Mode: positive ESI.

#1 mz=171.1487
171.1489[100] [C9H19N2O+ precursor]
89.0708[59] [C3H9N2O+ loss of C6H10]
100.1118[17] [C6H14N+ loss of C3H5NO]
83.0854[10] [C6H11+ loss of C3H8N2O]
Interpretation: Ion C9H19N2O+, likely [M+H]+ of C9H18N2O; structure open. Eluted at 413 s.
Candidates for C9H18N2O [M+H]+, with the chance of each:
1-Cyclohexyl-3-ethylurea, CCNC(=O)NC1CCCCC1 (24%)
2-amino-N-cyclohexylpropanamide, CC(N)C(=O)NC1CCCCC1 (7%)
other (69%)

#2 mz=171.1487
171.1488[100] [C9H19N2O+ precursor]
89.0708[67] [C3H9N2O+ loss of C6H10]
100.1118[20] [C6H14N+ loss of C3H5NO]
83.0854[8] [C6H11+ loss of C3H8N2O]
Interpretation: Ion C9H19N2O+, likely [M+H]+ of C9H18N2O; structure open. Eluted at 425 s.
Candidates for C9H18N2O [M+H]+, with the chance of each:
1-Cyclohexyl-3-ethylurea, CCNC(=O)NC1CCCCC1 (24%)
2-amino-N-cyclohexylpropanamide, CC(N)C(=O)NC1CCCCC1 (7%)
other (69%)

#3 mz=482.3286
482.3270[100] [C27H48NO4S+ precursor]
100.0754[36] [C5H10NO+]
464.3170[20] [C27H46NO3S+ loss of H2O]
194.1171[19] [C11H16NO2+]
394.3657[10] [C25H48NO2+ loss of C2O2S]
212.1277[8] [C11H18NO3+]
365.2494[5] [C22H37O2S+ loss of C5H11NO2]
394.2764[4] [C23H40NO2S+ loss of C4H8O2]
464.4452[2]
82.0650[2] [C5H8N+]
183.0464[2] [C9H11O2S+]
166.1220[2] [C10H16NO+]
101.0593[2] [C5H9O2+]
382.2800[1]
152.1061[1]
109.1003[1]
183.8749[1]
263.3285[1]
Interpretation: Best formula C27H47NO4S as [M+H]+; not identified further. Eluted at 429 s.

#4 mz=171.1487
171.1488[100] [C9H19N2O+ precursor]
89.0708[73] [C3H9N2O+ loss of C6H10]
100.1118[24] [C6H14N+ loss of C3H5NO]
83.0855[13] [C6H11+ loss of C3H8N2O]
147.9687[4]
Interpretation: Ion C9H19N2O+, likely [M+H]+ of C9H18N2O; structure open. Eluted at 431 s.
Candidates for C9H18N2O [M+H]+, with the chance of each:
1-Cyclohexyl-3-ethylurea, CCNC(=O)NC1CCCCC1 (24%)
2-amino-N-cyclohexylpropanamide, CC(N)C(=O)NC1CCCCC1 (7%)
other (69%)

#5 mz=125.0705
125.0707[100] [C6H9N2O+ precursor]
84.0443[25] [C4H6NO+ loss of C2H3N]
83.0604[4] [C4H7N2+ loss of C2H2O]
107.0602[3] [C6H7N2+ loss of H2O]
97.0759[1]
Interpretation: Ion formula C6H9N2O+; adduct and structure open. Eluted at 435 s.

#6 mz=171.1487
171.1489[100] [C9H19N2O+ precursor]
89.0708[64] [C3H9N2O+ loss of C6H10]
100.1119[23] [C6H14N+ loss of C3H5NO]
83.0855[9] [C6H11+ loss of C3H8N2O]
Interpretation: Ion C9H19N2O+, likely [M+H]+ of C9H18N2O; structure open. Eluted at 437 s.
Candidates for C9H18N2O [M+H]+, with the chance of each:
1-Cyclohexyl-3-ethylurea, CCNC(=O)NC1CCCCC1 (24%)
2-amino-N-cyclohexylpropanamide, CC(N)C(=O)NC1CCCCC1 (7%)
other (69%)

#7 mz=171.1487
171.1488[100] [C9H19N2O+ precursor]
89.0708[65] [C3H9N2O+ loss of C6H10]
100.1119[23] [C6H14N+ loss of C3H5NO]
83.0854[9] [C6H11+ loss of C3H8N2O]
147.9688[6]
Interpretation: Ion C9H19N2O+, likely [M+H]+ of C9H18N2O; structure open. Eluted at 442 s.
Candidates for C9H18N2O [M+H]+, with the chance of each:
1-Cyclohexyl-3-ethylurea, CCNC(=O)NC1CCCCC1 (24%)
2-amino-N-cyclohexylpropanamide, CC(N)C(=O)NC1CCCCC1 (7%)
other (69%)

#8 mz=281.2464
95.0853[100] [C7H11+ loss of C11H22O2]
83.0855[86] [C6H11+ loss of C12H22O2]
97.1010[84] [C7H13+ loss of C11H20O2]
81.0698[80] [C6H9+]
109.1010[71] [C8H13+ loss of C10H20O2]
111.1165[43] [C8H15+ loss of C10H18O2]
245.2256[42] [C18H29+ loss of 2 H2O]
133.1006[41] [C10H13+ loss of C8H20O2]
147.1163[36] [C11H15+ loss of C7H18O2]
161.1324[34]
93.0697[26] [C7H9+ loss of C11H24O2]
135.1164[26] [C10H15+ loss of C8H18O2]
123.1167[25] [C9H15+ loss of C9H18O2]
107.0853[25] [C8H11+ loss of C10H22O2]
263.2361[25] [C18H31O+ loss of H2O]
119.0853[24] [C9H11+ loss of C9H22O2]
155.1426[23] [C10H19O+ loss of C8H14O]
121.1009[22] [C9H13+ loss of C9H20O2]
281.2464[22] [C18H33O2+ precursor]
151.1116[19] [C10H15O+ loss of C8H18O]
85.1010[19] [C6H13+ loss of C12H20O2]
165.1269[19] [C11H17O+ loss of C7H16O]
105.0695[18] [C8H9+ loss of C10H24O2]
137.1319[18] [C10H17+ loss of C8H16O2]
91.0541[18] [C7H7+ loss of C11H26O2]
149.1323[16] [C11H17+ loss of C7H16O2]
179.1424[15] [C12H19O+ loss of C6H14O]
175.1476[10]
125.1321[8] [C9H17+ loss of C9H16O2]
97.0644[8] [C6H9O+ loss of C12H24O]
123.0802[7] [C8H11O+ loss of C10H22O]
141.1268[7] [C9H17O+ loss of C9H16O]
163.1482[6] [C12H19+ loss of C6H14O2]
207.1736[6] [C14H23O+ loss of C4H10O]
79.0542[6] [C6H7+]
189.1632[6]
Interpretation: Ion formula C18H33O2+; adduct and structure open. Class: Fatty Acyls. Eluted at 443 s.

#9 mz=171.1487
171.1487[100] [C9H19N2O+ precursor]
89.0708[75] [C3H9N2O+ loss of C6H10]
100.1118[29] [C6H14N+ loss of C3H5NO]
83.0856[14] [C6H11+ loss of C3H8N2O]
111.0802[6] [C7H11O+ loss of C2H8N2]
Interpretation: Ion C9H19N2O+, likely [M+H]+ of C9H18N2O; structure open. Eluted at 448 s.
Candidates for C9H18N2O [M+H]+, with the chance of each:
1-Cyclohexyl-3-ethylurea, CCNC(=O)NC1CCCCC1 (24%)
2-amino-N-cyclohexylpropanamide, CC(N)C(=O)NC1CCCCC1 (7%)
other (69%)

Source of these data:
Species: Homo sapiens
MS platform: Q Exactive
Method: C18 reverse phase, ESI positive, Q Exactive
Clinical group: no disease reported
Material: tooth powder
Extract: methanol-water (1:1)
Project: phase2 1000 teeth
Keywords: Teeth, Stains
